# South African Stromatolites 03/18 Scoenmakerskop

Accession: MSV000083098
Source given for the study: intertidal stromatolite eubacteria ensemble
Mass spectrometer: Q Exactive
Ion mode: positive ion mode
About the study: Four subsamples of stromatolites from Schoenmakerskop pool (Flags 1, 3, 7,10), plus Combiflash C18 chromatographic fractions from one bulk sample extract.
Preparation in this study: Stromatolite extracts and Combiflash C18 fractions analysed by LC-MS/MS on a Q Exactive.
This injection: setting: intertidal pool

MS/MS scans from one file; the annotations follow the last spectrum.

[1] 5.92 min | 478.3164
79.054 (21, C6H7+), 81.070 (27, C6H9+), 85.029 (100, C4H5O2+), 87.044 (14, C4H7O2+), 91.054 (26, C7H7+), 93.070 (27, C7H9+), 95.086 (23, C7H11+), 105.070 (21, C8H9+), 107.086 (17, C8H11+), 117.070 (25, C9H9+), 119.086 (30, C9H11+), 121.101 (23, C9H13+), 129.070 (15, C10H9+), 131.086 (40, C10H11+), 133.101 (24, C10H13+), 135.117 (16, C10H15+), 141.055 (23, C7H9O3+), 145.101 (32, C11H13+), 159.117 (28, C12H15+), 161.133 (13, C12H17+), 171.117 (15, C13H15+), 173.133 (21, C13H17+), 183.117 (14, C14H15+), 185.133 (16, C14H17+), 187.148 (19, C14H19+), 201.164 (43, C15H21+), 267.211 (32, C20H27+), 285.221 (23, C20H29O+ (loss of C7H15NO5))
[2] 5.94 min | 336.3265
79.055 (12, C6H7+), 81.070 (88, C6H9+), 83.086 (57, C6H11+), 91.054 (11, C7H7+), 93.070 (23, C7H9+), 95.086 (100, C7H11+), 97.065 (11, C6H9O+), 97.101 (52, C7H13+), 100.076 (13, C5H10NO+), 105.070 (14, C8H9+), 107.086 (21, C8H11+), 109.101 (64, C8H13+), 111.081 (11, C7H11O+), 111.117 (18, C8H15+), 114.092 (16, C6H12NO+), 119.086 (20, C9H11+), 121.101 (33, C9H13+), 123.117 (34, C9H15+), 133.101 (26, C10H13+), 135.117 (28, C10H15+), 137.133 (16, C10H17+ (loss of C12H25NO)), 147.117 (21, C11H15+ (loss of C11H27NO)), 149.133 (16, C11H17+ (loss of C11H25NO)), 161.133 (21, C12H17+ (loss of C10H25NO)), 175.148 (16, C13H19+ (loss of C9H23NO)), 301.289 (45, C22H37+ (loss of H2O + NH3)), 319.300 (76, C22H39O+ (loss of NH3)), 336.327 (32, C22H42NO+ (precursor))
[3] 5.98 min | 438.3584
79.055 (22, C6H7+), 81.070 (4, C6H9+), 85.101 (3, C6H13+), 89.060 (12), 91.054 (6, C7H7+), 93.070 (5, C7H9+), 95.049 (3, C6H7O+), 95.086 (5, C7H11+), 97.065 (3, C6H9O+), 107.086 (31, C8H11+), 109.065 (19, C7H9O+), 115.054 (5, C9H7+), 117.070 (17, C9H9+), 133.087 (3), 134.097 (4, C9H12N+), 135.081 (29, C9H11O+), 152.107 (17, C9H14NO+), 153.091 (6, C9H13O2+), 170.118 (8, C9H16NO2+), 201.070 (3), 239.148 (3), 286.277 (3), 374.275 (6), 392.285 (19), 420.280 (7), 420.348 (12, C26H46NO3+ (loss of H2O)), 421.347 (3), 438.359 (100, C26H48NO4+ (precursor))
[4] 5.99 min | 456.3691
79.055 (13, C6H7+), 91.903 (5), 93.070 (6, C7H9+), 95.050 (4, C6H7O+), 97.065 (5, C6H9O+), 107.086 (19, C8H11+), 109.065 (17, C7H9O+), 117.070 (11, C9H9+), 134.096 (4, C9H12N+), 135.081 (23, C9H11O+), 152.107 (17, C9H14NO+), 170.118 (8, C9H16NO2+), 286.274 (5, C17H36NO2+ (loss of C9H14O3)), 420.348 (7, C26H46NO3+ (loss of 2 H2O)), 438.359 (100, C26H48NO4+ (loss of H2O))
[5] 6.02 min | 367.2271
93.070 (19, C7H9+), 95.086 (37, C7H11+), 107.086 (28, C8H11+), 109.101 (18, C8H13+), 111.081 (18, C7H11O+), 113.097 (15, C7H13O+), 119.086 (35, C9H11+), 121.065 (17, C8H9O+), 121.101 (39, C9H13+), 131.086 (17, C10H11+), 133.065 (100, C9H9O+), 135.081 (31, C9H11O+), 137.060 (41, C8H9O2+), 137.096 (35, C9H13O+), 139.112 (19, C9H15O+), 145.102 (19, C11H13+), 147.081 (14, C10H11O+), 147.117 (35, C11H15+), 149.096 (26, C10H13O+), 157.101 (20, C12H13+), 159.081 (15, C11H11O+), 159.117 (13, C12H15+), 163.112 (12, C11H15O+), 185.133 (12, C14H17+ (loss of C10H14O3)), 191.143 (25, C13H19O+ (loss of C11H12O2)), 203.143 (47, C14H19O+ (loss of C10H12O2)), 215.144 (25, C15H19O+ (loss of C9H12O2)), 367.226 (20, C24H31O3+ (precursor))

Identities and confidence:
1 (478.3164): C27H44NO6+; most likely C27H40O6 as [M+NH4]+. No structure assigned.
2 (336.3265): Ion formula C22H42NO+; adduct and structure open.
3 (438.3584): Ion formula C26H48NO4+; adduct and structure open. Co-elutes with 4, which gives this ion as a fragment: possibly formed in the source.
4 (456.3691): Best ion formula, uncertain: C26H50NO5+.
Chance of each structure for C26H49NO5 [M+H]+: CCCCCCCCC=CCCCCCCCC1=NC(COCCO)(COCCO)CO1 5%; CCCCCC(O)CCC=C(CCCCC1NC(C)CCCC1CC(=O)O)CC(O)CO (in silico) 3%; none of these 92%
5 (367.2271): Ion formula C24H31O3+; adduct and structure open.
